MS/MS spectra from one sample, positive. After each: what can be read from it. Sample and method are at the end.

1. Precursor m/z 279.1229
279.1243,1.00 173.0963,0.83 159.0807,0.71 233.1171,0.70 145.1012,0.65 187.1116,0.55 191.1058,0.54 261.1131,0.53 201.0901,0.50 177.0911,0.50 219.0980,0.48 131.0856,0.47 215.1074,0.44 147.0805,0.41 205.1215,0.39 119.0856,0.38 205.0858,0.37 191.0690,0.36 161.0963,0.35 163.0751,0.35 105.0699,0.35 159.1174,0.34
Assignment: Composition C15H19O5+; not identified further. tR 3.9 min.
Annotated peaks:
105.0699 C8H9+
119.0856 C9H11+
131.0856 C10H11+
145.1012 C11H13+
147.0805 C10H11O+
159.0807 C11H11O+
159.1174 C12H15+
161.0963 C11H13O+
163.0751 C10H11O2+
173.0963 C12H13O+
177.0911 C11H13O2+
187.1116 C13H15O+ (loss of C2H4O4)
205.0858 C12H13O3+ (loss of C3H6O2)
215.1074 C14H15O2+ (loss of CH2O2 + H2O)
233.1171 C14H17O3+ (loss of CH2O2)
261.1131 C15H17O4+ (loss of H2O)
279.1243 C15H19O5+ precursor

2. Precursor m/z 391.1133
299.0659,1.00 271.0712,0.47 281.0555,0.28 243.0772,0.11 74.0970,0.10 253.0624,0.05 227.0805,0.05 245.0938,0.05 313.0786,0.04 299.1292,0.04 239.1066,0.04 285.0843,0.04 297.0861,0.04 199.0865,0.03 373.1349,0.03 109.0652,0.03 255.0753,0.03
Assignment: No annotation. tR 3.5 min.

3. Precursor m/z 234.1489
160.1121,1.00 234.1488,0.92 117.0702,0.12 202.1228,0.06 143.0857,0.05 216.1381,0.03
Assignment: Composition C14H20NO2+; not identified further. tR 2.8 min.
Annotated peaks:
117.0702 C9H9+
143.0857 C11H11+ (loss of C3H9NO2)
160.1121 C11H14N+ (loss of C3H6O2)
202.1228 C13H16NO+ (loss of CH4O)
234.1488 C14H20NO2+ precursor

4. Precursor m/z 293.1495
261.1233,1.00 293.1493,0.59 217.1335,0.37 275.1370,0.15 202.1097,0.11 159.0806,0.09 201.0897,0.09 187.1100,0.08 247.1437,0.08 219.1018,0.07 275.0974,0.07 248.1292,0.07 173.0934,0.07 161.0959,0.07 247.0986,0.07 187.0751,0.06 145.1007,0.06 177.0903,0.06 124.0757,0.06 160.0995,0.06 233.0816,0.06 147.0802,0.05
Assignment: Composition C15H21N2O4+; not identified further. tR 2.8 min.
Annotated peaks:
124.0757 C7H10NO+
145.1007 C11H13+
147.0802 C10H11O+
159.0806 C11H11O+
161.0959 C11H13O+
173.0934 C7H13N2O3+
187.0751 C12H11O2+
202.1097 C12H14N2O+•
217.1335 C13H17N2O+ (loss of C2H4O3)
219.1018 C13H15O3+ (loss of C2H6N2O)
233.0816 C13H13O4+ (loss of C2H8N2)
248.1292 C14H18NO3+ (loss of CH3NO)
261.1233 C14H17N2O3+ (loss of CH4O)
293.1493 C15H21N2O4+ precursor

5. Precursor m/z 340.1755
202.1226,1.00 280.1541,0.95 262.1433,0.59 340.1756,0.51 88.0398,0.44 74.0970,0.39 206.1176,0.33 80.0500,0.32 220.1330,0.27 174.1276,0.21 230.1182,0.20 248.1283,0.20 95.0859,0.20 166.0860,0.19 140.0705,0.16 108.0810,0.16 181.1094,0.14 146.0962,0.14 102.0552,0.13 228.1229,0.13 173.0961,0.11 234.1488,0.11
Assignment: Likely formula C17H25NO6 ([M+H]+, ion C17H26NO6+). Likely class: Carboxylic acids and derivatives. tR 3.4 min.
Annotated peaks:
74.0970 C4H12N+
80.0500 C5H6N+
88.0398 C3H6NO2+
95.0859 C7H11+
102.0552 C4H8NO2+
108.0810 C7H10N+
140.0705 C7H10NO2+
146.0962 C10H12N+
166.0860 C9H12NO2+
173.0961 C12H13O+
174.1276 C12H16N+
181.1094 C10H15NO2+•
202.1226 C13H16NO+
206.1176 C12H16NO2+
220.1330 C13H18NO2+
228.1229 C11H18NO4+
230.1182 C14H16NO2+
234.1488 C14H20NO2+
248.1283 C14H18NO3+ (loss of C3H8O3)
280.1541 C15H22NO4+ (loss of C2H4O2)
340.1756 C17H26NO6+ precursor

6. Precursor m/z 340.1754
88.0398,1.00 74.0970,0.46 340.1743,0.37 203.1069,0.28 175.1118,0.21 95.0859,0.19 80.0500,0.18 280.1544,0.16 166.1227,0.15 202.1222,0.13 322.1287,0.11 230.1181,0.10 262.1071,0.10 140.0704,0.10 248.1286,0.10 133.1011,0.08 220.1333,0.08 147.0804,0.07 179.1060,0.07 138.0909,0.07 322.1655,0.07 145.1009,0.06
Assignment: Composition C17H26NO6+; not identified further. tR 2.9 min.
Annotated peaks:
74.0970 C4H12N+
80.0500 C5H6N+
88.0398 C3H6NO2+
95.0859 C7H11+
133.1011 C10H13+
138.0909 C8H12NO+
140.0704 C7H10NO2+
145.1009 C11H13+
147.0804 C10H11O+
166.1227 C10H16NO+
175.1118 C12H15O+
203.1069 C13H15O2+
220.1333 C13H18NO2+
230.1181 C14H16NO2+
248.1286 C14H18NO3+ (loss of C3H8O3)
280.1544 C15H22NO4+ (loss of C2H4O2)
322.1655 C17H24NO5+ (loss of H2O)
340.1743 C17H26NO6+ precursor

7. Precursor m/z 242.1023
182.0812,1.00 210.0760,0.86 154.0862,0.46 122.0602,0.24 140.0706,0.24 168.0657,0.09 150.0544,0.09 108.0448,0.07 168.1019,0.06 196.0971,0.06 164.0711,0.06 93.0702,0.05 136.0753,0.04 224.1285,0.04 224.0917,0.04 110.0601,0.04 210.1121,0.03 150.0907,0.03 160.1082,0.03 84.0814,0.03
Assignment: Likely formula C11H15NO5 ([M+H]+, ion C11H16NO5+). tR 3.2 min.
Annotated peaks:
93.0702 C7H9+
108.0448 C6H6NO+
122.0602 C7H8NO+
136.0753 C8H10NO+
140.0706 C7H10NO2+
150.0544 C8H8NO2+ (loss of C3H8O3)
154.0862 C8H12NO2+ (loss of C3H4O3)
164.0711 C9H10NO2+ (loss of C2H6O3)
168.0657 C8H10NO3+ (loss of C3H6O2)
168.1019 C9H14NO2+ (loss of C2H2O3)
182.0812 C9H12NO3+ (loss of C2H4O2)
196.0971 C10H14NO3+ (loss of CH2O2)
210.0760 C10H12NO4+ (loss of CH4O)
224.0917 C11H14NO4+ (loss of H2O)

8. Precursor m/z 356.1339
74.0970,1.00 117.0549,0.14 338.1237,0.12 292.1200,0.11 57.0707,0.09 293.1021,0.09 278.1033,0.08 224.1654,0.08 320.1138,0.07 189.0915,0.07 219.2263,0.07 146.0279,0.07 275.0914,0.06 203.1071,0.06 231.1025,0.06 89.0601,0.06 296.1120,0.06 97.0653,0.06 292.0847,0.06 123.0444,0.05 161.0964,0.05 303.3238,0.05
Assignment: Tentative composition C16H22NO8+. tR 3.0 min.
Annotated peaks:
57.0707 C4H9+
74.0970 C4H12N+
89.0601 C4H9O2+
97.0653 C6H9O+
117.0549 C5H9O3+
123.0444 C7H7O2+
161.0964 C11H13O+
189.0915 C12H13O2+
203.1071 C13H15O2+
224.1654 C13H22NO2+
231.1025 C14H15O3+
275.0914 C15H15O5+ (loss of CH7NO3)
278.1033 C14H16NO5+ (loss of C2H6O3)
293.1021 C15H17O6+ (loss of CH5NO2)
320.1138 C16H18NO6+ (loss of 2 H2O)
338.1237 C16H20NO7+ (loss of H2O)

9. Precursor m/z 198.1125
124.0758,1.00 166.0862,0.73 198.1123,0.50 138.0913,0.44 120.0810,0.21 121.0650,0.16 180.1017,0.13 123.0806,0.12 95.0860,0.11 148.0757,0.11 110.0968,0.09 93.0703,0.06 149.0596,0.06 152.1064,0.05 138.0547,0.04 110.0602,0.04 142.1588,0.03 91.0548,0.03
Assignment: Composition C10H16NO3+; not identified further. tR 3.5 min.
Annotated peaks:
93.0703 C7H9+
95.0860 C7H11+
110.0968 C7H12N+ (loss of C3H4O3)
120.0810 C8H10N+ (loss of C2H6O3)
121.0650 C8H9O+ (loss of C2H7NO2)
123.0806 C8H11O+ (loss of C2H5NO2)
124.0758 C7H10NO+ (loss of C3H6O2)
138.0547 C7H8NO2+ (loss of C3H8O)
138.0913 C8H12NO+ (loss of C2H4O2)
148.0757 C9H10NO+ (loss of CH6O2)
149.0596 C9H9O2+ (loss of CH7NO)
166.0862 C9H12NO2+ (loss of CH4O)
180.1017 C10H14NO2+ (loss of H2O)
198.1123 C10H16NO3+ precursor

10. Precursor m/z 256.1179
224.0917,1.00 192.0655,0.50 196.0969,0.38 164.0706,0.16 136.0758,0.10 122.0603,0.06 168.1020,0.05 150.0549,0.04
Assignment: Composition C12H18NO5+; not identified further. tR 3.9 min.
Annotated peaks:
122.0603 C7H8NO+
136.0758 C8H10NO+
164.0706 C9H10NO2+ (loss of C3H8O3)
168.1020 C9H14NO2+ (loss of C3H4O3)
192.0655 C10H10NO3+ (loss of C2H8O2)
196.0969 C10H14NO3+ (loss of C2H4O2)
224.0917 C11H14NO4+ (loss of CH4O)

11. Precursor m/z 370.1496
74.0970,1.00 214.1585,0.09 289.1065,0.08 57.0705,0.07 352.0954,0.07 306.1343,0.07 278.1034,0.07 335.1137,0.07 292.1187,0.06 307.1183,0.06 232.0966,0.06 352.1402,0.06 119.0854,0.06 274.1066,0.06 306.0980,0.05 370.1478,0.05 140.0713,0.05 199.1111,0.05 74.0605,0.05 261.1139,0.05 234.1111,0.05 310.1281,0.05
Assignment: Tentative composition C17H24NO8+. tR 2.9 min.
Annotated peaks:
57.0705 C4H9+
74.0605 C3H8NO+
74.0970 C4H12N+
119.0854 C9H11+
140.0713 C7H10NO2+
232.0966 C13H14NO3+
278.1034 C14H16NO5+ (loss of C3H8O3)
292.1187 C15H18NO5+ (loss of C2H6O3)
306.0980 C15H16NO6+ (loss of C2H8O2)
306.1343 C16H20NO5+ (loss of CH2O2 + H2O)
307.1183 C16H19O6+ (loss of CH5NO2)
335.1137 C17H19O7+ (loss of H2O + NH3)
352.1402 C17H22NO7+ (loss of H2O)
370.1478 C17H24NO8+ precursor

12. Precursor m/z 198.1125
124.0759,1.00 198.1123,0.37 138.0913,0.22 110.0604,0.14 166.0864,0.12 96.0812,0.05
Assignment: Likely formula C10H15NO3 ([M+H]+, ion C10H16NO3+). tR 4.1 min.
Annotated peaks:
96.0812 C6H10N+
110.0604 C6H8NO+ (loss of C4H8O2)
124.0759 C7H10NO+ (loss of C3H6O2)
138.0913 C8H12NO+ (loss of C2H4O2)
166.0864 C9H12NO2+ (loss of CH4O)
198.1123 C10H16NO3+ precursor

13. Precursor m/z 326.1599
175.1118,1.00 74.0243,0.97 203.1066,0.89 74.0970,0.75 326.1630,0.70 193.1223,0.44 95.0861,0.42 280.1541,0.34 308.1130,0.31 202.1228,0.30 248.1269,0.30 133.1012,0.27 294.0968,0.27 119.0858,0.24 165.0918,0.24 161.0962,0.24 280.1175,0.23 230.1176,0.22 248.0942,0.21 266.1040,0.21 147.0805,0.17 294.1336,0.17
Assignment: Unassigned. tR 3.7 min.

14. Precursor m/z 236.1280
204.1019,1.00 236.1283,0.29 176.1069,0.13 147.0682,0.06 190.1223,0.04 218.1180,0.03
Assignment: Composition C13H18NO3+; not identified further. tR 2.6 min.
Annotated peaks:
176.1069 C11H14NO+ (loss of C2H4O2)
204.1019 C12H14NO2+ (loss of CH4O)
236.1283 C13H18NO3+ precursor

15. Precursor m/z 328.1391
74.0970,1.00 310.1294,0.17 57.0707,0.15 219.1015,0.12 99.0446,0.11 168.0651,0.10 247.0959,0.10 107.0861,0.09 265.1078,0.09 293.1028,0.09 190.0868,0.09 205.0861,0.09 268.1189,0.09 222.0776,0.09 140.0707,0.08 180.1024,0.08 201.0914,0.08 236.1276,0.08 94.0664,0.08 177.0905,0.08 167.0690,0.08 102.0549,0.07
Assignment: Composition C15H22NO7+; not identified further. tR 2.7 min.
Annotated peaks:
57.0707 C4H9+
74.0970 C4H12N+
99.0446 C5H7O2+
102.0549 C4H8NO2+
107.0861 C8H11+
140.0707 C7H10NO2+
168.0651 C8H10NO3+
180.1024 C10H14NO2+
190.0868 C11H12NO2+
201.0914 C13H13O2+
205.0861 C12H13O3+
219.1015 C13H15O3+
222.0776 C11H12NO4+
265.1078 C14H17O5+ (loss of CH5NO2)
268.1189 C13H18NO5+ (loss of C2H4O2)
293.1028 C15H17O6+ (loss of H2O + NH3)
310.1294 C15H20NO6+ (loss of H2O)
Chance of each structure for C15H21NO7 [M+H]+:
Sesbanimide A, C=C1COC(O)(C2OCOC(C3CC(=O)NC(=O)C3)C2O)C1C, p=0.30
Sesbanimide D, C=C(CO)C(C)C(=O)C1OCOC(C2CC(=O)NC(=O)C2)C1O, p=0.07
C=C1CC(C)C(O)(C2OCOC(C3CC(=O)N=C(O)C3)C2O)O1, p=0.04
other, p=0.59

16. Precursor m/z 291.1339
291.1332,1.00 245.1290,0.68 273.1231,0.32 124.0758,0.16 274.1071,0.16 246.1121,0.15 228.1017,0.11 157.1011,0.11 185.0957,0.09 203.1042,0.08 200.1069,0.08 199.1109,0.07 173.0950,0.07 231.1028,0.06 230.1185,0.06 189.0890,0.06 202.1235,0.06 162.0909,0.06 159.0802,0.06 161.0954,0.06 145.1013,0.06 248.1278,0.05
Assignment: Composition C15H19N2O4+; not identified further. tR 3.3 min.
Annotated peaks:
124.0758 C7H10NO+
145.1013 C11H13+
157.1011 C12H13+
159.0802 C11H11O+
162.0909 C10H12NO+
185.0957 C13H13O+
200.1069 C13H14NO+ (loss of C2H5NO3)
202.1235 C13H16NO+ (loss of C2H3NO3)
228.1017 C14H14NO2+ (loss of CH5NO2)
230.1185 C14H16NO2+ (loss of CH3NO2)
231.1028 C14H15O3+ (loss of CH4N2O)
245.1290 C14H17N2O2+ (loss of CH2O2)
273.1231 C15H17N2O3+ (loss of H2O)
291.1332 C15H19N2O4+ precursor

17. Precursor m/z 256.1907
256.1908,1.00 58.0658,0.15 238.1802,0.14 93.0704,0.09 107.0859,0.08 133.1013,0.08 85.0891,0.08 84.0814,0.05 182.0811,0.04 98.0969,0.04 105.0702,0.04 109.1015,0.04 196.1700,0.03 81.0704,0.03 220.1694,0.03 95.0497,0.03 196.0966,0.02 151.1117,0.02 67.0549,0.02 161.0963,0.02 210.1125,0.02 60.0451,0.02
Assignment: Composition C14H26NO3+; not identified further. tR 3.4 min.
Annotated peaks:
58.0658 C3H8N+
60.0451 C2H6NO+
67.0549 C5H7+
81.0704 C6H9+
84.0814 C5H10N+
93.0704 C7H9+
95.0497 C6H7O+
98.0969 C6H12N+
105.0702 C8H9+
107.0859 C8H11+
109.1015 C8H13+
133.1013 C10H13+
151.1117 C10H15O+
161.0963 C11H13O+ (loss of C3H13NO2)
196.1700 C12H22NO+ (loss of C2H4O2)
220.1694 C14H22NO+ (loss of 2 H2O)
238.1802 C14H24NO2+ (loss of H2O)
256.1908 C14H26NO3+ precursor

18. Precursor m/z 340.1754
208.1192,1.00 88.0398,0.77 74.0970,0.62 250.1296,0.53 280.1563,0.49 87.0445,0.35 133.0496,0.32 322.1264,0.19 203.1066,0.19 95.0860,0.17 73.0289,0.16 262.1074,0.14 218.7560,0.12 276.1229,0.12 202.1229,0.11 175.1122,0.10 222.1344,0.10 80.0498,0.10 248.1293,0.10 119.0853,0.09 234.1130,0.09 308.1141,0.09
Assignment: Composition C17H26NO6+; not identified further. tR 3.2 min.
Annotated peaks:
73.0289 C3H5O2+
74.0970 C4H12N+
80.0498 C5H6N+
87.0445 C4H7O2+
88.0398 C3H6NO2+
95.0860 C7H11+
119.0853 C9H11+
133.0496 C5H9O4+
175.1122 C12H15O+
202.1229 C13H16NO+
203.1066 C13H15O2+
208.1192 C8H18NO5+
222.1344 C9H20NO5+
234.1130 C13H16NO3+
248.1293 C14H18NO3+ (loss of C3H8O3)
250.1296 C10H20NO6+ (loss of C7H6)
262.1074 C14H16NO4+ (loss of C3H10O2)
276.1229 C15H18NO4+ (loss of C2H8O2)

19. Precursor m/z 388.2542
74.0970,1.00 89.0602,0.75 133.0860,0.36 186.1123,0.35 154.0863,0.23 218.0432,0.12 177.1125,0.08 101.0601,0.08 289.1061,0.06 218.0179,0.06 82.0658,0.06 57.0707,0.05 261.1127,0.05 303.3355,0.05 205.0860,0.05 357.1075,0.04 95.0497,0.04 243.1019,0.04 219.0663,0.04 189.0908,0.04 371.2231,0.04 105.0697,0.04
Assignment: Composition C16H38NO9+; not identified further. Likely class: Organooxygen compounds. tR 2.9 min.
Annotated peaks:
57.0707 C4H9+
89.0602 C4H9O2+
95.0497 C6H7O+
101.0601 C5H9O2+
133.0860 C6H13O3+
154.0863 C8H12NO2+
177.1125 C8H17O4+
186.1123 C9H16NO3+
205.0860 C12H13O3+

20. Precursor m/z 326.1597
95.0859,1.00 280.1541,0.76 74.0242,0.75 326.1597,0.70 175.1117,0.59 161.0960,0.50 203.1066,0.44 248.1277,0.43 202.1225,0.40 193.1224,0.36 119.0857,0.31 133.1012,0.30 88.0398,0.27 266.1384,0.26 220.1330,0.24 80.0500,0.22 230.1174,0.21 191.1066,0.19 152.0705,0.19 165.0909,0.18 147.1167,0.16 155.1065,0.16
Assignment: Likely formula C16H23NO6 ([M+H]+, ion C16H24NO6+). Likely class: Carboxylic acids and derivatives. tR 3.5 min.
Annotated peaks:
74.0242 C2H4NO2+
80.0500 C5H6N+
88.0398 C3H6NO2+
95.0859 C7H11+
119.0857 C9H11+
133.1012 C10H13+
147.1167 C11H15+
152.0705 C8H10NO2+
155.1065 C9H15O2+
161.0960 C11H13O+
165.0909 C10H13O2+
175.1117 C12H15O+
191.1066 C12H15O2+
193.1224 C12H17O2+
202.1225 C13H16NO+
203.1066 C13H15O2+
220.1330 C13H18NO2+
230.1174 C14H16NO2+ (loss of C2H8O4)
266.1384 C14H20NO4+ (loss of C2H4O2)
326.1597 C16H24NO6+ precursor
Chance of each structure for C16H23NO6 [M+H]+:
COC(=O)C(C)C=CC=C(C)C1CNC(C(=O)O)C1CC(=O)O (in silico), p=0.08
CC(=CC=CC(C)(C)C(=O)O)C1CNC(C(=O)O)C1CC(=O)O, p=0.04
COC(=O)C1NCC(C(C)=CC=CC(C)C(=O)O)C1CC(=O)O (in silico), p=0.03
COC(=O)CC1C(C(C)=CC=CC(C)C(=O)O)CNC1C(=O)O (in silico), p=0.03
other, p=0.82

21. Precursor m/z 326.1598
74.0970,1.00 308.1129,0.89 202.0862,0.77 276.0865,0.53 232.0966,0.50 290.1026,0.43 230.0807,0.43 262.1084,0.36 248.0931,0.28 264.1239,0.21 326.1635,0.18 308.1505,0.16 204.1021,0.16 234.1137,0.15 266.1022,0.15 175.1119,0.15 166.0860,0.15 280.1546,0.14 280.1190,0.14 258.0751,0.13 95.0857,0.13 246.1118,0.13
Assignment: Composition C16H24NO6+; not identified further. tR 3.3 min.
Annotated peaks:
74.0970 C4H12N+
95.0857 C7H11+
166.0860 C9H12NO2+
175.1119 C12H15O+
204.1021 C12H14NO2+
232.0966 C13H14NO3+ (loss of C3H10O3)
234.1137 C13H16NO3+ (loss of C3H8O3)
248.0931 C13H14NO4+ (loss of C3H10O2)
262.1084 C14H16NO4+ (loss of C2H8O2)
264.1239 C14H18NO4+ (loss of C2H6O2)
266.1022 C13H16NO5+ (loss of C3H8O)
280.1190 C14H18NO5+ (loss of C2H6O)
280.1546 C15H22NO4+ (loss of CH2O2)
308.1505 C16H22NO5+ (loss of H2O)
326.1635 C16H24NO6+ precursor

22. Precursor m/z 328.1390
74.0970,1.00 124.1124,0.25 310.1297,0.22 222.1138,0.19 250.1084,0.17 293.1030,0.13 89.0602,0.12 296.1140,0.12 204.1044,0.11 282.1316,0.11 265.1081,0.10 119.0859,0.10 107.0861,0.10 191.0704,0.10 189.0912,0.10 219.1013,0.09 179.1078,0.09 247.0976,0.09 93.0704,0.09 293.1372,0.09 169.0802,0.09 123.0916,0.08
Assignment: Composition C15H22NO7+; not identified further. tR 3.2 min.
Annotated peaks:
89.0602 C4H9O2+
93.0704 C7H9+
107.0861 C8H11+
119.0859 C9H11+
179.1078 C11H15O2+
189.0912 C12H13O2+
191.0704 C11H11O3+
219.1013 C13H15O3+
222.1138 C12H16NO3+
247.0976 C14H15O4+ (loss of CH7NO3)
250.1084 C13H16NO4+ (loss of C2H6O3)
265.1081 C14H17O5+ (loss of CH5NO2)
293.1030 C15H17O6+ (loss of H2O + NH3)
296.1140 C14H18NO6+ (loss of CH4O)
310.1297 C15H20NO6+ (loss of H2O)

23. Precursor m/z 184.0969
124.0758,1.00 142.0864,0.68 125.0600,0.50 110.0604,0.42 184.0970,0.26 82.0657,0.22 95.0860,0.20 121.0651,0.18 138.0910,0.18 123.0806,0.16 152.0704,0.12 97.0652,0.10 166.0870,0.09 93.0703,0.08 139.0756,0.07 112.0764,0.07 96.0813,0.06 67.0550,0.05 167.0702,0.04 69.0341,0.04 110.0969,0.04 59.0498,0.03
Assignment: Composition C9H14NO3+; not identified further. tR 2.7 min.
Annotated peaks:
67.0550 C5H7+
82.0657 C5H8N+
93.0703 C7H9+ (loss of C2H5NO3)
95.0860 C7H11+ (loss of C2H3NO3)
96.0813 C6H10N+ (loss of C3H4O3)
97.0652 C6H9O+ (loss of C3H5NO2)
110.0604 C6H8NO+ (loss of C3H6O2)
112.0764 C6H10NO+ (loss of C3H4O2)
121.0651 C8H9O+ (loss of CH5NO2)
123.0806 C8H11O+ (loss of CH3NO2)
124.0758 C7H10NO+ (loss of C2H4O2)
125.0600 C7H9O2+ (loss of C2H5NO)
138.0910 C8H12NO+ (loss of CH2O2)
139.0756 C8H11O2+ (loss of CH3NO)
142.0864 C7H12NO2+ (loss of C2H2O)
152.0704 C8H10NO2+ (loss of CH4O)
166.0870 C9H12NO2+ (loss of H2O)
167.0702 C9H11O3+ (loss of NH3)
184.0970 C9H14NO3+ precursor

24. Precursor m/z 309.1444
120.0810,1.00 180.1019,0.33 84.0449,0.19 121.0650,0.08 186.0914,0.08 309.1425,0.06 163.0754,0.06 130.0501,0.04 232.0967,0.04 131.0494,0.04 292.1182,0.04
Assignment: Likely formula C15H20N2O5 ([M+H]+, ion C15H21N2O5+). Likely class: Carboxylic acids and derivatives. tR 3.2 min.
Annotated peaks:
84.0449 C4H6NO+
120.0810 C8H10N+
121.0650 C8H9O+
130.0501 C5H8NO3+
163.0754 C10H11O2+
180.1019 C10H14NO2+
186.0914 C12H12NO+
232.0967 C13H14NO3+ (loss of C2H7NO2)
309.1425 C15H21N2O5+ precursor
Chance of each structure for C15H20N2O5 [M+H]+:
COC(=O)C(Cc1ccccc1)NC(=O)CCC(N)C(=O)O (in silico), p=0.23
other, p=0.77

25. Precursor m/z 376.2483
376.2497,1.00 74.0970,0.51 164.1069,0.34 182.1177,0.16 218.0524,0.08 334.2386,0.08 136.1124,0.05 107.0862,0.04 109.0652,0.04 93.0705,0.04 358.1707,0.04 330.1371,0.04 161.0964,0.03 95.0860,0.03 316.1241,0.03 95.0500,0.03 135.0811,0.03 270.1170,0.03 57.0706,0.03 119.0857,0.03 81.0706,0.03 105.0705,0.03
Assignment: Composition C22H34NO4+; not identified further. tR 4.1 min.
Annotated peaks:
57.0706 C4H9+
74.0970 C4H12N+
81.0706 C6H9+
93.0705 C7H9+
95.0500 C6H7O+
95.0860 C7H11+
105.0705 C8H9+
107.0862 C8H11+
109.0652 C7H9O+
119.0857 C9H11+
135.0811 C9H11O+
136.1124 C9H14N+
161.0964 C11H13O+
164.1069 C10H14NO+
182.1177 C10H16NO2+
334.2386 C20H32NO3+ (loss of C2H2O)
376.2497 C22H34NO4+ precursor

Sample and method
Source given for the study: environmental samples
MS platform: Q Exactive HF
Preparation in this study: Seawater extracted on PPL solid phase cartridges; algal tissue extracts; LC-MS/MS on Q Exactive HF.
Water position: Benthos
Extract: PPL solid phase extraction
Setting: kelp forest site 1
Material: seawater dissolved organic matter
Dataset: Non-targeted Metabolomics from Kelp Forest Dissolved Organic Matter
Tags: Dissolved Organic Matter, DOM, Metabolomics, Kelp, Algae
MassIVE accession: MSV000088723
